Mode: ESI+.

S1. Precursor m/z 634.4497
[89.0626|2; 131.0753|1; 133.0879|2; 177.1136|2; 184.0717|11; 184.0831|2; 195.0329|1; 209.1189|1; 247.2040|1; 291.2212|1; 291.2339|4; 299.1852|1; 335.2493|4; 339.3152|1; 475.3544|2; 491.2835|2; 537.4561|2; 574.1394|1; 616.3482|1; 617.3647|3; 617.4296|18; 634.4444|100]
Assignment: Not annotated. Eluted at 1.6 min.

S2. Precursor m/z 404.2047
[69.0349|4; 93.0709|4 (C7H9+); 105.0702|45 (C8H9+); 111.0435|2; 119.0499|2; 121.0647|33 (C8H9O+); 129.0557|5 (C6H9O3+); 147.0650|6 (C6H11O4+); 267.1227|17 (C14H19O5+); 281.1035|4; 369.1705|3; 376.2588|3; 387.1803|100 (C22H27O6+ (loss of NH3)); 404.2051|18 (C22H30NO6+ (precursor))]
Assignment: Likely formula C22H26O6 ([M+NH4]+, ion C22H30NO6+). Estimated probability 0.99. Eluted at 0.6 min.
Possible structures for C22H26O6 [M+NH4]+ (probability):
Cc1ccc(C2OC3COC(c4ccc(C)cc4)OC3C(C(O)CO)O2)cc1, p=0.47
Cc1cccc(C2OC3COC(c4cccc(C)c4)OC3C(C(O)CO)O2)c1, p=0.06
Cc1ccccc1C1OC2COC(c3ccccc3C)OC2C(C(O)CO)O1, p=0.05
Cc1ccc(C2OCC(C3OC(c4ccc(C)cc4)OC3C(O)CO)O2)cc1, p=0.04
none of these, p=0.38

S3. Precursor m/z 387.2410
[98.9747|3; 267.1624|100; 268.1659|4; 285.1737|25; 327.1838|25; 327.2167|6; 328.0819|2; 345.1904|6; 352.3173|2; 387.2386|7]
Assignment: Not annotated. Eluted at 1.5 min.

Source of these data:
Source: Homo sapiens
Run details: strain: HepG2; method: positive mode QTOF; material: cultured liver cells
Study: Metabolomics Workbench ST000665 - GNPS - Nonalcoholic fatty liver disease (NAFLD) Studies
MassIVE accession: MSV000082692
